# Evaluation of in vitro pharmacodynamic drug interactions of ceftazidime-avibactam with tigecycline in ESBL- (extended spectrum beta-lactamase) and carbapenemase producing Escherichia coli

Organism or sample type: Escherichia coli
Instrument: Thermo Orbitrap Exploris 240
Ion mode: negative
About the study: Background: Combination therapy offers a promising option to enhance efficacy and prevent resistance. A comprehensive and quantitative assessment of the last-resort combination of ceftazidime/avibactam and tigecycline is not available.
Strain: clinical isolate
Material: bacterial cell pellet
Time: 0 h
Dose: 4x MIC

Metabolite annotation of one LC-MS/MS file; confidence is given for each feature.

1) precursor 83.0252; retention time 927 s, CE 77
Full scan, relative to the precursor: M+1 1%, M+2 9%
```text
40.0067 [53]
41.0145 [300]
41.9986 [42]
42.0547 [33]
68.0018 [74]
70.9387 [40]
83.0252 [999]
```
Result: C3H3N2O-; most likely C3H4N2O as [M-H]-. No structure assigned. Estimated probability 0.97.
Candidates for C3H4N2O [M-H]-, with the chance of each: N-cyanoacetamide, CC(=O)NC#N: 43%; not listed: 57%
Peak formulas, by exact mass: 41.9986 = CNO- (C2H3N lost); 68.0018 = C2N2O-•; 83.0252 = C3H3N2O- precursor

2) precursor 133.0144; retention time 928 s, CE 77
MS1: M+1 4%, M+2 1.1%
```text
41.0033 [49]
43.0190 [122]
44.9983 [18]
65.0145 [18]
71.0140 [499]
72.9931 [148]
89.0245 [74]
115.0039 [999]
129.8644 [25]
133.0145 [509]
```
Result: Putatively Malic acid (C4H6O5, [M-H]-): O=C(O)CC(O)C(=O)O.
Peak formulas, by exact mass: 41.0033 = C2HO- (C2H4O4 lost); 43.0190 = C2H3O- (C2H2O4 lost); 44.9983 = CHO2- (C3H4O3 lost); 71.0140 = C3H3O2- (CH2O3 lost); 72.9931 = C2HO3- (C2H4O2 lost); 89.0245 = C3H5O3- (CO2 lost); 115.0039 = C4H3O4- (H2O lost); 133.0145 = C4H5O5- precursor

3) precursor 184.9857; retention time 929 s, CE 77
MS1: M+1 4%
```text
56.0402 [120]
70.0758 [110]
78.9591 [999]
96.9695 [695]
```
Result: C3H6O7P-; most likely C3H7O7P as [M-H]-. No structure assigned. Estimated probability 0.97.
Candidates for C3H7O7P [M-H]-, with the chance of each: 3-phosphoglyceric acid, O=C(O)C(O)COP(=O)(O)O: 7%; 2-phosphoglyceric acid, O=C(O)C(CO)OP(=O)(O)O: 7%; not listed: 86%
Peak formulas, by exact mass: 78.9591 = O3P-; 96.9695 = H2O4P- (C3H4O3 lost)

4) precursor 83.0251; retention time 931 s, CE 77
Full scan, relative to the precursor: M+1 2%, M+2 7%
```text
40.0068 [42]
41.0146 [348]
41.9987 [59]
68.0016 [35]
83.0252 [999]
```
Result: C3H3N2O-; most likely C3H4N2O as [M-H]-. No structure assigned. Estimated probability 0.98.
Candidates for C3H4N2O [M-H]-, with the chance of each: N-cyanoacetamide, CC(=O)NC#N: 43%; not listed: 57%
Peak formulas, by exact mass: 41.9987 = CNO- (C2H3N lost); 68.0016 = C2N2O-•; 83.0252 = C3H3N2O- precursor

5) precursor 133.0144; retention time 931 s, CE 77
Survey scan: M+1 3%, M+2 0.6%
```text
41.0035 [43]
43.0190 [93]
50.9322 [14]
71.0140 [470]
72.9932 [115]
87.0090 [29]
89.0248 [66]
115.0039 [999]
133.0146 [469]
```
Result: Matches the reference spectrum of Malic acid. Formula C4H6O5, ion [M-H]-, structure O=C(O)CC(O)C(=O)O. Compound class: Hydroxy acids and derivatives.
Peak formulas, by exact mass: 41.0035 = C2HO- (C2H4O4 lost); 43.0190 = C2H3O- (C2H2O4 lost); 71.0140 = C3H3O2- (CH2O3 lost); 72.9932 = C2HO3- (C2H4O2 lost); 87.0090 = C3H3O3- (CH2O2 lost); 89.0248 = C3H5O3- (CO2 lost); 115.0039 = C4H3O4- (H2O lost); 133.0146 = C4H5O5- precursor

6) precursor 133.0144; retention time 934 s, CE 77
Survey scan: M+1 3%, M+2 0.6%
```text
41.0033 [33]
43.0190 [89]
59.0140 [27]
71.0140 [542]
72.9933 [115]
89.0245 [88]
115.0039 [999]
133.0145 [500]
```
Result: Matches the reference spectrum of Malic acid. Formula C4H6O5, ion [M-H]-, structure O=C(O)CC(O)C(=O)O. (Organic acids and derivatives > Hydroxy acids and derivatives).
Peak formulas, by exact mass: 41.0033 = C2HO- (C2H4O4 lost); 43.0190 = C2H3O- (C2H2O4 lost); 59.0140 = C2H3O2- acetate or sugar cross-ring ion; 71.0140 = C3H3O2- (CH2O3 lost); 72.9933 = C2HO3- (C2H4O2 lost); 89.0245 = C3H5O3- (CO2 lost); 115.0039 = C4H3O4- (H2O lost); 133.0145 = C4H5O5- precursor

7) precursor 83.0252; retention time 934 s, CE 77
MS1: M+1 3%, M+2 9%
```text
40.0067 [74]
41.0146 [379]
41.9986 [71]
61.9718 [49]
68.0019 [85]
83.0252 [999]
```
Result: C3H3N2O-; most likely C3H4N2O as [M-H]-. No structure assigned. Estimated probability 0.97.
Candidates for C3H4N2O [M-H]-, with the chance of each: N-cyanoacetamide, CC(=O)NC#N: 43%; not listed: 57%
Peak formulas, by exact mass: 41.9986 = CNO- (C2H3N lost); 68.0019 = C2N2O-•; 83.0252 = C3H3N2O- precursor

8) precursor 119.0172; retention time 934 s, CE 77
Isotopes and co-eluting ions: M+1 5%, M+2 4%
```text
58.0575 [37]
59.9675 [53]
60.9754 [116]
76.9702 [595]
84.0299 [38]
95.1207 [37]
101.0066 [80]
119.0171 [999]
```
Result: Ion formula probably C4H7O2S-. Class: Sulfonyls. Estimated probability 0.51.
Peak formulas, by exact mass: 60.9754 = CHOS- (C3H6O lost); 76.9702 = CHO2S- (C3H6 lost); 101.0066 = C4H5OS- (H2O lost); 119.0171 = C4H7O2S- precursor
